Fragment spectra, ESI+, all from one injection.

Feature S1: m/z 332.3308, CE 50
58.0650 (I=39) C3H8N+
91.0540 (I=100) C7H7+
240.2686 (I=27) C16H34N+ (loss of C7H8)
332.3307 (I=84) precursor
Call: Benzyl-dimethyl-tetradecylammonium, CCCCCCCCCCCCCC[N+](C)(C)Cc1ccccc1 or a close isomer (C23H42N, [M]+). Eluted at 1072 s.
Chance of each structure for C23H42N [M]+: Benzyl-dimethyl-tetradecylammonium, CCCCCCCCCCCCCC[N+](C)(C)Cc1ccccc1: 97%; not listed: 3%

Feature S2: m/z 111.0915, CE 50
42.0337 (I=1) C2H4N+ (loss of C4H7N)
43.0542 (I=1) C3H7+ (loss of C3H4N2)
51.0554 (I=1)
70.0650 (I=19) C4H8N+ (loss of C2H3N)
111.0916 (I=100) precursor
Call: The ion is C6H11N2+. Eluted at 1075 s.

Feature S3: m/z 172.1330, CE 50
56.9634 (I=51)
67.0542 (I=100) C5H7+ (loss of C4H11NO2)
109.1008 (I=83) C8H13+ (loss of CH5NO2)
123.0650 (I=52)
Call: The ion is C9H18NO2+. Eluted at 1071 s.

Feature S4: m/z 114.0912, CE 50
43.0179 (I=11) C2H3O+ (loss of C4H9N)
44.0494 (I=100) C2H6N+ (loss of C4H6O)
58.0651 (I=8) C3H8N+ (loss of C3H4O)
68.0495 (I=7) C4H6N+ (loss of C2H6O)
70.0652 (I=10) C4H8N+ (loss of C2H4O)
72.0808 (I=38) C4H10N+ (loss of C2H2O)
86.0600 (I=10) C4H8NO+ (loss of C2H4)
86.0712 (I=6)
114.0910 (I=42) precursor
Call: The ion is C6H12NO+. Eluted at 1070 s.

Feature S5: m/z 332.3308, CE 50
58.0650 (I=41) C3H8N+
91.0541 (I=100) C7H7+
240.2683 (I=27) C16H34N+ (loss of C7H8)
332.3309 (I=81) precursor
Call: The ion is C23H42N+. Eluted at 1076 s.

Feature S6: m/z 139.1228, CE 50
44.0496 (I=3) C2H6N+ (loss of C6H9N)
70.0650 (I=5) C4H8N+ (loss of C4H7N)
83.0845 (I=4) C6H11+ (loss of C2H4N2)
92.1103 (I=9)
97.0748 (I=4)
98.0964 (I=9) C6H12N+ (loss of C2H3N)
111.0919 (I=13) C6H11N2+ (loss of C2H4)
121.0401 (I=4)
124.0995 (I=4)
139.1229 (I=100) precursor
Call: The ion is C8H15N2+. Eluted at 1071 s.

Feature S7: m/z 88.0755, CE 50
43.0179 (I=23) C2H3O+ (loss of C2H7N)
58.0161 (I=5)
70.0650 (I=56) C4H8N+ (loss of H2O)
71.0495 (I=9) C4H7O+ (loss of NH3)
85.1045 (I=6)
88.0756 (I=100) precursor
Call: The ion is C4H10NO+. Eluted at 1072 s.

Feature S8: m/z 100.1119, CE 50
55.0543 (I=22) C4H7+ (loss of C2H7N)
68.9424 (I=7)
72.0807 (I=7) C4H10N+ (loss of C2H4)
83.0855 (I=9) C6H11+ (loss of NH3)
100.1119 (I=100) precursor
Call: Ion C6H14N+, likely [M+H]+ of C6H13N; structure open. Eluted at 1075 s.
Chance of each structure for C6H13N [M+H]+: Cyclohexylamine, NC1CCCCC1: 18%; Hexamethyleneimine, C1CCCNCC1: 7%; 1,2-dimethylcyclobutan-1-amine, CC1CCC1(C)N: 7%; not listed: 68%

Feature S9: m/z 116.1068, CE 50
44.0495 (I=10) C2H6N+ (loss of C4H8O)
70.0651 (I=100) C4H8N+ (loss of C2H6O)
72.0807 (I=30) C4H10N+ (loss of C2H4O)
73.0842 (I=15)
98.0966 (I=24) C6H12N+ (loss of H2O)
116.1069 (I=17) precursor
Call: The ion is C6H14NO+. Eluted at 1072 s.

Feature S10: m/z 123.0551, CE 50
62.0215 (I=2)
76.0940 (I=3)
80.0493 (I=18) C5H6N+ (loss of HNCO)
96.0441 (I=5) C5H6NO+ (loss of HCN)
123.0552 (I=100) precursor
Call: Ion C6H7N2O+, likely [M+H]+ of C6H6N2O; structure open. Eluted at 1074 s.
Chance of each structure for C6H6N2O [M+H]+: Nicotinamide, NC(=O)c1cccnc1: 49%; Isonicotinamide, NC(=O)c1ccncc1: 36%; not listed: 15%

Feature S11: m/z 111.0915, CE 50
43.0542 (I=1) C3H7+ (loss of C3H4N2)
70.0651 (I=18) C4H8N+ (loss of C2H3N)
80.9236 (I=1)
111.0916 (I=100) precursor
Call: The ion is C6H11N2+. Eluted at 1070 s.

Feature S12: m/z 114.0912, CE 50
43.0176 (I=9) C2H3O+ (loss of C4H9N)
44.0494 (I=100) C2H6N+ (loss of C4H6O)
58.0652 (I=6) C3H8N+ (loss of C3H4O)
72.0808 (I=16) C4H10N+ (loss of C2H2O)
76.8767 (I=5)
86.0601 (I=11) C4H8NO+ (loss of C2H4)
86.0712 (I=8)
105.1374 (I=5)
114.0910 (I=30) precursor
Call: The ion is C6H12NO+. Eluted at 1075 s.

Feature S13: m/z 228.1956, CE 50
67.0544 (I=88) C5H7+ (loss of C8H19NO2)
70.9494 (I=66)
95.0855 (I=100) C7H11+ (loss of C6H15NO2)
222.7564 (I=74)
Call: The ion is C13H26NO2+. Eluted at 1074 s.

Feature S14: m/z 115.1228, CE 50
44.0494 (I=5) C2H6N+ (loss of C4H9N)
55.0541 (I=20) C4H7+ (loss of C2H8N2)
70.0651 (I=6) C4H8N+ (loss of C2H7N)
72.0807 (I=100) C4H10N+ (loss of C2H5N)
98.0966 (I=4) C6H12N+ (loss of NH3)
115.1229 (I=8) precursor
Call: Ion C6H15N2+, likely [M+H]+ of C6H14N2; structure open. Eluted at 1073 s.
Chance of each structure for C6H14N2 [M+H]+: 2,4,5-trimethylimidazolidine, CC1NC(C)C(C)N1: 5%; 2-methyl-1,3-diazepane, CC1NCCCCN1: 4%; N'-ethenylbutane-1,4-diamine, C=CNCCCCN: 4%; 2-(aziridin-1-yl)-2-methylpropan-1-amine, CC(C)(CN)N1CC1: 3%; not listed: 84%

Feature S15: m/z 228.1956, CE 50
55.0542 (I=100) C4H7+ (loss of C9H19NO2)
70.0388 (I=56)
95.0855 (I=93) C7H11+ (loss of C6H15NO2)
172.1001 (I=50)
Call: The ion is C13H26NO2+. Eluted at 1069 s.

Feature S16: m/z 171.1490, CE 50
46.0651 (I=100) C2H8N+ (loss of C7H11NO)
55.0545 (I=23) C4H7+ (loss of C5H12N2O)
72.0445 (I=73) C3H6NO+ (loss of C6H13N)
89.0711 (I=46) C3H9N2O+ (loss of C6H10)
102.0254 (I=16)
171.1493 (I=47) precursor
Call: Ion C9H19N2O+, likely [M+H]+ of C9H18N2O; structure open. Class: Organic carbonic acids and derivatives. Eluted at 1074 s.
Chance of each structure for C9H18N2O [M+H]+: 3-Cyclohexyl-1,1-dimethylurea, CN(C)C(=O)NC1CCCCC1: 31%; not listed: 69%

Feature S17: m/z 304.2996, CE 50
58.0650 (I=40) C3H8N+
91.0541 (I=100) C7H7+
212.2372 (I=25) C14H30N+ (loss of C7H8)
304.2997 (I=52) precursor
Call: Benzododecinium, CCCCCCCCCCCC[N+](C)(C)Cc1ccccc1 or a close isomer (C21H38N, [M]+). Class: Benzene and substituted derivatives. Eluted at 1072 s.
Chance of each structure for C21H38N [M]+: Benzododecinium, CCCCCCCCCCCC[N+](C)(C)Cc1ccccc1: 97%; not listed: 3%

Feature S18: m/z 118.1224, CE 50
55.0542 (I=27) C4H7+ (loss of C2H9NO)
58.0653 (I=35) C3H8N+ (loss of C3H8O)
59.0697 (I=10)
59.0730 (I=43)
72.0808 (I=100) C4H10N+ (loss of C2H6O)
86.0964 (I=11) C5H12N+ (loss of CH4O)
118.1223 (I=19) precursor
Call: The ion is C6H16NO+. Eluted at 1073 s.
Chance of each structure: 2-methylcholine, CC(O)C[N+](C)(C)C as [M]+: 12%; N,N-Diethylethanolamine, CCN(CC)CCO as [M+H]+: 3%; not listed: 85%

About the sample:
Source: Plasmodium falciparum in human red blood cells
MS platform: Thermo Orbitrap Exploris 240
Run details: time: 8 h; material: red blood cells; health: infected; treatment: vehicle (DMSO); strain: PfD7-GFP; chromatography: HILIC; Atlantis Premier BEH Z-HILIC (100 x 2.1mm, 1.7um)
Dataset: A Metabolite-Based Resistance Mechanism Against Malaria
